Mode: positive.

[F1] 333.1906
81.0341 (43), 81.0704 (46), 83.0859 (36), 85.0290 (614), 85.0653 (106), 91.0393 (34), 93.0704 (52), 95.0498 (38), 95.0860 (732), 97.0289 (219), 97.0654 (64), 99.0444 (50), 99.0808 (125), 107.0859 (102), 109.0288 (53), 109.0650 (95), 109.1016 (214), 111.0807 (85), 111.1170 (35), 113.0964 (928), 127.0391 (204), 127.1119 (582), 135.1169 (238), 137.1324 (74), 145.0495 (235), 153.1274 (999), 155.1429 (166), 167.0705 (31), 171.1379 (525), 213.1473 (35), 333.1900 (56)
The ion is C16H29O7+. RT = 185 s.
Annotated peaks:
- 81.0341: C5H5O+
- 81.0704: C6H9+
- 85.0290: C4H5O2+
- 85.0653: C5H9O+
- 93.0704: C7H9+
- 95.0860: C7H11+
- 97.0289: C5H5O2+
- 97.0654: C6H9O+
- 99.0444: C5H7O2+
- 99.0808: C6H11O+
- 107.0859: C8H11+
- 109.0288: C6H5O2+
- 109.0650: C7H9O+
- 109.1016: C8H13+
- 111.0807: C7H11O+
- 113.0964: C7H13O+
- 127.0391: C6H7O3+
- 127.1119: C8H15O+
- 135.1169: C10H15+
- 137.1324: C10H17+
- 145.0495: C6H9O4+
- 153.1274: C10H17O+
- 155.1429: C10H19O+
- 171.1379: C10H19O2+
- 333.1900: C16H29O7+ precursor

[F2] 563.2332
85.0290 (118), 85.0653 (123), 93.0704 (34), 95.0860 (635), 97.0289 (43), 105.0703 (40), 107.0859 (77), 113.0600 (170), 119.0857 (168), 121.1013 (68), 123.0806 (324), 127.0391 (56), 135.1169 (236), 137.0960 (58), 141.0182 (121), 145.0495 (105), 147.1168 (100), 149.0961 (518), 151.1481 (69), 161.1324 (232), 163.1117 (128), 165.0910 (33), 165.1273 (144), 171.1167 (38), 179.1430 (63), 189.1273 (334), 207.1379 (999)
The ion is C25H39O14+. RT = 185 s.
Annotated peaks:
- 85.0290: C4H5O2+
- 85.0653: C5H9O+
- 95.0860: C7H11+
- 97.0289: C5H5O2+
- 107.0859: C8H11+
- 113.0600: C6H9O2+
- 119.0857: C9H11+
- 121.1013: C9H13+
- 123.0806: C8H11O+
- 127.0391: C6H7O3+
- 135.1169: C10H15+
- 137.0960: C9H13O+
- 141.0182: C6H5O4+
- 145.0495: C6H9O4+
- 147.1168: C11H15+
- 149.0961: C10H13O+
- 151.1481: C11H19+
- 161.1324: C12H17+
- 163.1117: C11H15O+
- 165.1273: C11H17O+
- 179.1430: C12H19O+
- 189.1273: C13H17O+
- 207.1379: C13H19O2+

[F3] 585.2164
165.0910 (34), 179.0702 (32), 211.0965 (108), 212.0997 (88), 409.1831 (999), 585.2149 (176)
The ion is C25H38NaO14+. This ion alone may not settle the call. RT = 186 s.
Annotated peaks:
- 211.0965: C11H15O4+
- 409.1831: C19H30NaO8+
- 585.2149: C25H38NaO14+ precursor

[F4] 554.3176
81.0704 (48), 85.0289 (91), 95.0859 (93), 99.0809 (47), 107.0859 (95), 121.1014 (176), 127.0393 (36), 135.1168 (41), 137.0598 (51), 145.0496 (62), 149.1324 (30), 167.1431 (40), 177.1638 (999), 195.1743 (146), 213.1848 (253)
Likely formula C25H44O12 ([M+NH4]+, ion C25H48NO12+). RT = 186 s.
Annotated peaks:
- 81.0704: C6H9+
- 85.0289: C4H5O2+
- 95.0859: C7H11+
- 99.0809: C6H11O+
- 107.0859: C8H11+
- 121.1014: C9H13+
- 135.1168: C10H15+
- 137.0598: C8H9O2+
- 145.0496: C6H9O4+
- 167.1431: C11H19O+
- 177.1638: C13H21+
- 195.1743: C13H23O+
- 213.1848: C13H25O2+

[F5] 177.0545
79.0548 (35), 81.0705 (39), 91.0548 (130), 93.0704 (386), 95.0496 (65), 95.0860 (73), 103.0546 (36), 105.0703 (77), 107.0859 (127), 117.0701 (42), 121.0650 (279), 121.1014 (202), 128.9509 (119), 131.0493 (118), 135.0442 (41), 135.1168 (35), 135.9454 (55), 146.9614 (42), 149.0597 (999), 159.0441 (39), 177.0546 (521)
The ion is C10H9O3+. Likely class: Benzofurans. RT = 186 s.
Annotated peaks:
- 91.0548: C7H7+ (C3H2O3 lost)
- 93.0704: C7H9+ (C3O3 lost)
- 95.0496: C6H7O+ (C4H2O2 lost)
- 105.0703: C8H9+ (C2O3 lost)
- 121.0650: C8H9O+ (C2O2 lost)
- 131.0493: C9H7O+ (CH2O2 lost)
- 135.0442: C8H7O2+ (C2H2O lost)
- 149.0597: C9H9O2+ (CO lost)
- 177.0546: C10H9O3+ precursor

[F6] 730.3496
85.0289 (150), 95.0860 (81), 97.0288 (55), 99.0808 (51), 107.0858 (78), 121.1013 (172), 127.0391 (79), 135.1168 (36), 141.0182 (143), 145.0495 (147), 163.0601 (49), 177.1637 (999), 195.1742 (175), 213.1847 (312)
Likely formula C31H52O18 ([M+NH4]+, ion C31H56NO18+). RT = 187 s.
Annotated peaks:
- 85.0289: C4H5O2+
- 95.0860: C7H11+
- 97.0288: C5H5O2+
- 99.0808: C6H11O+
- 107.0858: C8H11+
- 121.1013: C9H13+
- 127.0391: C6H7O3+
- 141.0182: C6H5O4+
- 145.0495: C6H9O4+
- 163.0601: C6H11O5+
- 177.1637: C13H21+
- 195.1742: C13H23O+
- 213.1847: C13H25O2+

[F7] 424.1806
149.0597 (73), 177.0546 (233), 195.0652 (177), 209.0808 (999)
Likely formula C17H26O11 ([M+NH4]+, ion C17H30NO11+). Likely class: Prenol lipids. RT = 189 s.
Annotated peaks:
- 149.0597: C9H9O2+
- 177.0546: C10H9O3+
- 195.0652: C10H11O4+
- 209.0808: C11H13O4+
Chance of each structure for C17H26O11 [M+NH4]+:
- Ipolamiide, COC(=O)C1=COC(OC2OC(CO)C(O)C(O)C2O)C2C(C)(O)CCC12O (29%)
- 5,9-epi-penstemoside, COC(=O)C1=COC(OC2OC(CO)C(O)C(O)C2O)C2C(C)CC(O)C12O (6%)
- Shanzhiside methyl ester, COC(=O)C1=COC(OC2OC(CO)C(O)C(O)C2O)C2C1C(O)CC2(C)O (6%)
- something else (59%)

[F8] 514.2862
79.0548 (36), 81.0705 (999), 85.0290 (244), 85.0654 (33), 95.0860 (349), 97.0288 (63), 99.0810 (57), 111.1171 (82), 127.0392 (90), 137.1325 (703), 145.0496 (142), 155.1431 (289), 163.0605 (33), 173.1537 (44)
Likely formula C22H40O12 ([M+NH4]+, ion C22H44NO12+). RT = 189 s.
Annotated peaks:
- 81.0705: C6H9+
- 85.0290: C4H5O2+
- 95.0860: C7H11+
- 97.0288: C5H5O2+
- 99.0810: C6H11O+
- 111.1171: C8H15+
- 127.0392: C6H7O3+
- 137.1325: C10H17+
- 145.0496: C6H9O4+
- 155.1431: C10H19O+
- 173.1537: C10H21O2+

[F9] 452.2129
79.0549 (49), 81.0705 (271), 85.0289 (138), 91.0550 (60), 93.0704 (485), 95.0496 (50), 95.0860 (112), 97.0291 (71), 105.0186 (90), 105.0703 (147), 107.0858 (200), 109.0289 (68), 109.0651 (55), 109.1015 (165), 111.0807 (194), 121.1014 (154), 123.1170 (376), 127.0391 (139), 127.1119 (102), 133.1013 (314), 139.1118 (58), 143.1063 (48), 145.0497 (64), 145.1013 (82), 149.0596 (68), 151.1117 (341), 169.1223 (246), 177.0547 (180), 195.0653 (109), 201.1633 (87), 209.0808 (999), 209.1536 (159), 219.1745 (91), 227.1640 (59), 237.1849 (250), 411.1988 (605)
Likely formula C19H30O11 ([M+NH4]+, ion C19H34NO11+). RT = 189 s.
Annotated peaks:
- 79.0549: C6H7+
- 81.0705: C6H9+
- 85.0289: C4H5O2+
- 91.0550: C7H7+
- 93.0704: C7H9+
- 95.0496: C6H7O+
- 95.0860: C7H11+
- 97.0291: C5H5O2+
- 105.0186: C3H5O4+
- 105.0703: C8H9+
- 107.0858: C8H11+
- 109.0289: C6H5O2+
- 109.0651: C7H9O+
- 109.1015: C8H13+
- 111.0807: C7H11O+
- 121.1014: C9H13+
- 123.1170: C9H15+
- 127.0391: C6H7O3+
- 127.1119: C8H15O+
- 133.1013: C10H13+
- 139.1118: C9H15O+
- 143.1063: C8H15O2+
- 145.0497: C6H9O4+
- 145.1013: C11H13+
- 149.0596: C9H9O2+
- 151.1117: C10H15O+
- 169.1223: C10H17O2+
- 177.0547: C10H9O3+
- 195.0653: C10H11O4+
- 201.1633: C15H21+
- 209.0808: C11H13O4+
- 209.1536: C13H21O2+
- 219.1745: C15H23O+
- 227.1640: C13H23O3+
- 237.1849: C15H25O2+

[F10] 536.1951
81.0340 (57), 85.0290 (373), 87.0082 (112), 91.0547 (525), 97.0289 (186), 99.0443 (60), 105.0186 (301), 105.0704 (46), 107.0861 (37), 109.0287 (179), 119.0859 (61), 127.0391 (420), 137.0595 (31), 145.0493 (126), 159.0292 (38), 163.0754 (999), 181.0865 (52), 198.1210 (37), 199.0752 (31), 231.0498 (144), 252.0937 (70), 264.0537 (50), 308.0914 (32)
Likely formula C22H30O14 ([M+NH4]+, ion C22H34NO14+). RT = 190 s.
Annotated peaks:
- 81.0340: C5H5O+
- 85.0290: C4H5O2+
- 87.0082: C3H3O3+
- 91.0547: C7H7+
- 97.0289: C5H5O2+
- 99.0443: C5H7O2+
- 105.0186: C3H5O4+
- 105.0704: C8H9+
- 109.0287: C6H5O2+
- 119.0859: C9H11+
- 127.0391: C6H7O3+
- 145.0493: C6H9O4+
- 163.0754: C10H11O2+
- 181.0865: C10H13O3+
- 231.0498: C9H11O7+

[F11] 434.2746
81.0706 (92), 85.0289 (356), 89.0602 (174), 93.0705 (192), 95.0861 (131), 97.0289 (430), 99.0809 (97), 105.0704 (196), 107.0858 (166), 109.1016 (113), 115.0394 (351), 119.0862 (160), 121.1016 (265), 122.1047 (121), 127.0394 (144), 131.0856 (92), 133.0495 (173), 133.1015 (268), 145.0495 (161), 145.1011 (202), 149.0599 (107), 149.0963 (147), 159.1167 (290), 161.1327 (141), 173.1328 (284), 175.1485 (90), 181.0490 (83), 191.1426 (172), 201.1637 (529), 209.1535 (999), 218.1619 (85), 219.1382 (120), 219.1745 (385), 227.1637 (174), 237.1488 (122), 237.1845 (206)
Likely formula C21H36O8 ([M+NH4]+, ion C21H40NO8+). RT = 190 s.
Annotated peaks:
- 81.0706: C6H9+
- 85.0289: C4H5O2+
- 89.0602: C4H9O2+
- 93.0705: C7H9+
- 95.0861: C7H11+
- 97.0289: C5H5O2+
- 99.0809: C6H11O+
- 105.0704: C8H9+
- 107.0858: C8H11+
- 109.1016: C8H13+
- 115.0394: C5H7O3+
- 119.0862: C9H11+
- 121.1016: C9H13+
- 127.0394: C6H7O3+
- 131.0856: C10H11+
- 133.0495: C5H9O4+
- 133.1015: C10H13+
- 145.0495: C6H9O4+
- 145.1011: C11H13+
- 149.0599: C9H9O2+
- 149.0963: C10H13O+
- 159.1167: C12H15+
- 161.1327: C12H17+
- 173.1328: C13H17+
- 175.1485: C13H19+
- 181.0490: C9H9O4+
- 191.1426: C13H19O+
- 201.1637: C15H21+
- 209.1535: C13H21O2+
- 219.1382: C14H19O2+
- 219.1745: C15H23O+
- 227.1637: C13H23O3+
- 237.1488: C14H21O3+
- 237.1845: C15H25O2+
Chance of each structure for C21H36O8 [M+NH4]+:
- C=C(C)C1CC2C(C)(CCC(OC3OC(CO)C(O)C(O)C3O)C2(C)O)CC1O (6%)
- CC1C(=O)CC(O)C2(C)CCC(C(C)(C)OC3OC(CO)C(O)C(O)C3O)CC12 (4%)
- C=C1CC(O)C(O)C2(C)CCC(C(C)(C)OC3OC(CO)C(O)C(O)C3O)CC12 (3%)
- C=C(C)C1CC2C(C)(CCC(O)C2(C)OC2OC(CO)C(O)C(O)C2O)CC1O (3%)
- something else (84%)

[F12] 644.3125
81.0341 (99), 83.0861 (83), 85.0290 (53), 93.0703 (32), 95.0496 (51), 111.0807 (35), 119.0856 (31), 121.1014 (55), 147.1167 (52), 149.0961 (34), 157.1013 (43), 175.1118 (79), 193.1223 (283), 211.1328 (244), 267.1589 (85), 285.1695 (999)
Likely formula C27H46O16 ([M+NH4]+, ion C27H50NO16+). RT = 190 s.
Annotated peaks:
- 81.0341: C5H5O+
- 83.0861: C6H11+
- 85.0290: C4H5O2+
- 95.0496: C6H7O+
- 121.1014: C9H13+
- 147.1167: C11H15+
- 157.1013: C12H13+
- 175.1118: C12H15O+
- 193.1223: C12H17O2+
- 211.1328: C12H19O3+
- 267.1589: C15H23O4+
- 285.1695: C15H25O5+

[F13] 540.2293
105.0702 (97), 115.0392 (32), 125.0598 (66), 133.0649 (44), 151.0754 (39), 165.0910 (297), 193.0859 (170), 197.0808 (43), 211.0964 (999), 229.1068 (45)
Likely formula C22H34O14 ([M+NH4]+, ion C22H38NO14+). Likely class: Prenol lipids. RT = 191 s.
Annotated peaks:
- 105.0702: C8H9+
- 125.0598: C7H9O2+
- 133.0649: C9H9O+
- 165.0910: C10H13O2+
- 193.0859: C11H13O3+
- 197.0808: C10H13O4+
- 211.0964: C11H15O4+
- 229.1068: C11H17O5+

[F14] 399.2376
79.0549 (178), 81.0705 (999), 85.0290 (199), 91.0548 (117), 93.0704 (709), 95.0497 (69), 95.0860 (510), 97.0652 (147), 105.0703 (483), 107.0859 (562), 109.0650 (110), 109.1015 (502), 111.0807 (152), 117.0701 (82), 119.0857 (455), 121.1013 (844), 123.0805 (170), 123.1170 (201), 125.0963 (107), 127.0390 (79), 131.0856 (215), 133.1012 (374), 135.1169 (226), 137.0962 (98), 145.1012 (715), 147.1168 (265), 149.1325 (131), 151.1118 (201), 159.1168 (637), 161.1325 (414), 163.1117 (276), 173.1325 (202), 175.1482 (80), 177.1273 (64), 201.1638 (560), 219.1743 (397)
Likely formula C21H34O7 ([M+H]+, ion C21H35O7+). RT = 193 s.
Annotated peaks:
- 79.0549: C6H7+
- 81.0705: C6H9+
- 85.0290: C4H5O2+
- 91.0548: C7H7+
- 93.0704: C7H9+
- 95.0497: C6H7O+
- 95.0860: C7H11+
- 97.0652: C6H9O+
- 105.0703: C8H9+
- 107.0859: C8H11+
- 109.0650: C7H9O+
- 109.1015: C8H13+
- 111.0807: C7H11O+
- 117.0701: C9H9+
- 119.0857: C9H11+
- 121.1013: C9H13+
- 123.0805: C8H11O+
- 123.1170: C9H15+
- 125.0963: C8H13O+
- 127.0390: C6H7O3+
- 131.0856: C10H11+
- 133.1012: C10H13+
- 135.1169: C10H15+
- 137.0962: C9H13O+
- 145.1012: C11H13+
- 147.1168: C11H15+
- 149.1325: C11H17+
- 151.1118: C10H15O+
- 159.1168: C12H15+
- 161.1325: C12H17+
- 163.1117: C11H15O+
- 173.1325: C13H17+
- 175.1482: C13H19+
- 177.1273: C12H17O+
- 201.1638: C15H21+
- 219.1743: C15H23O+

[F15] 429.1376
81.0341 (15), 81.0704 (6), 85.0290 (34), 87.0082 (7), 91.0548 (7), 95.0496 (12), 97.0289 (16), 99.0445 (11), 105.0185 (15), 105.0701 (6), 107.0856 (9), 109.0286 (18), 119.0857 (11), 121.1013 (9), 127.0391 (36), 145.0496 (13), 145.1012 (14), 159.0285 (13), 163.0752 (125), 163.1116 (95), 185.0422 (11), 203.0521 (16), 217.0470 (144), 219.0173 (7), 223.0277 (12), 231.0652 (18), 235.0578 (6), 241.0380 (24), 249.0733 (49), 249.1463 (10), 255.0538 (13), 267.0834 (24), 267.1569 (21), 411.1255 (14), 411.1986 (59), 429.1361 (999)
Likely formula C17H26O11 ([M+Na]+, ion C17H26NaO11+). RT = 194 s.
Annotated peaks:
- 81.0341: C5H5O+
- 81.0704: C6H9+
- 85.0290: C4H5O2+
- 87.0082: C3H3O3+
- 91.0548: C7H7+
- 95.0496: C6H7O+
- 97.0289: C5H5O2+
- 99.0445: C5H7O2+
- 105.0185: C3H5O4+
- 105.0701: C8H9+
- 107.0856: C8H11+
- 109.0286: C6H5O2+
- 119.0857: C9H11+
- 121.1013: C9H13+
- 127.0391: C6H7O3+
- 145.0496: C6H9O4+
- 145.1012: C11H13+
- 159.0285: C6H7O5+
- 163.0752: C10H11O2+
- 163.1116: C11H15O+
- 185.0422: C6H10NaO5+
- 203.0521: C6H12NaO6+
- 217.0470: C10H10NaO4+
- 231.0652: C13H11O4+
- 235.0578: C10H12NaO5+
- 249.0733: C11H14NaO5+
- 249.1463: C13H22NaO3+
- 267.0834: C11H16NaO6+
- 267.1569: C13H24NaO4+
- 411.1255: C17H24NaO10+ (H2O lost)
- 429.1361: C17H26NaO11+ precursor

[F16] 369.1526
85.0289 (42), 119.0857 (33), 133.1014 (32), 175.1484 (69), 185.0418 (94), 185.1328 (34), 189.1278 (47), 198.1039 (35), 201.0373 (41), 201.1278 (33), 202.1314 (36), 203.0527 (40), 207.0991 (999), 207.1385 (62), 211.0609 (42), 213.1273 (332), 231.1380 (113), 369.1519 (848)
Likely formula C16H26O8 ([M+Na]+, ion C16H26NaO8+). RT = 194 s.
Annotated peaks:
- 85.0289: C4H5O2+
- 175.1484: C13H19+
- 185.0418: C6H10NaO5+
- 189.1278: C13H17O+
- 201.0373: C6H10NaO6+
- 207.0991: C10H16NaO3+
- 207.1385: C13H19O2+
- 211.0609: C10H11O5+
- 213.1273: C15H17O+
- 231.1380: C15H19O2+
- 369.1519: C16H26NaO8+ precursor

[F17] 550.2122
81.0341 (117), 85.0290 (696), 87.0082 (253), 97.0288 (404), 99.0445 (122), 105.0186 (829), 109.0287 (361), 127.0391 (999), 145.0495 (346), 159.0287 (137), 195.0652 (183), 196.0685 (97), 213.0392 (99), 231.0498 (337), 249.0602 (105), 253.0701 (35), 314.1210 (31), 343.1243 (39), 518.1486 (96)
Likely formula C23H32O14 ([M+NH4]+, ion C23H36NO14+). Likely class: Organooxygen compounds. RT = 194 s.
Annotated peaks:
- 81.0341: C5H5O+
- 85.0290: C4H5O2+
- 87.0082: C3H3O3+
- 97.0288: C5H5O2+
- 99.0445: C5H7O2+
- 105.0186: C3H5O4+
- 109.0287: C6H5O2+
- 127.0391: C6H7O3+
- 145.0495: C6H9O4+
- 159.0287: C6H7O5+
- 195.0652: C10H11O4+
- 213.0392: C9H9O6+
- 231.0498: C9H11O7+
- 249.0602: C9H13O8+

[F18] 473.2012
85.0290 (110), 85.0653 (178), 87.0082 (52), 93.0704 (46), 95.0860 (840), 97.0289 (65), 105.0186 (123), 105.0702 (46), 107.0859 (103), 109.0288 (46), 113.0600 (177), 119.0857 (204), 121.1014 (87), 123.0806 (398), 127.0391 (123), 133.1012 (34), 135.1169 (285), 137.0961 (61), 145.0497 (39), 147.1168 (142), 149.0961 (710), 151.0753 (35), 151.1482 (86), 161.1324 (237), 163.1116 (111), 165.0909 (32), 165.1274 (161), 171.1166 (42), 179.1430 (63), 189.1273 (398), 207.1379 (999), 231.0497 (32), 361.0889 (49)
The ion is C22H33O11+. RT = 195 s.
Annotated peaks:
- 85.0290: C4H5O2+
- 85.0653: C5H9O+
- 87.0082: C3H3O3+
- 93.0704: C7H9+
- 95.0860: C7H11+
- 97.0289: C5H5O2+
- 105.0186: C3H5O4+
- 105.0702: C8H9+
- 107.0859: C8H11+
- 109.0288: C6H5O2+
- 113.0600: C6H9O2+
- 119.0857: C9H11+
- 121.1014: C9H13+
- 123.0806: C8H11O+
- 127.0391: C6H7O3+
- 135.1169: C10H15+
- 137.0961: C9H13O+
- 147.1168: C11H15+
- 149.0961: C10H13O+
- 151.1482: C11H19+
- 161.1324: C12H17+
- 163.1116: C11H15O+
- 165.1274: C11H17O+
- 171.1166: C13H15+
- 179.1430: C12H19O+
- 189.1273: C13H17O+
- 207.1379: C13H19O2+

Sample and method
Source: Stachytarpheta cayennensis
MS platform: Q Exactive
Sample metadata: latitude and longitude as deposited: 21.62 N, 158.01 W; material: plant; method: C18 reverse phase, positive mode, Q Exactive; extract: methanol-water (4:1)
Study: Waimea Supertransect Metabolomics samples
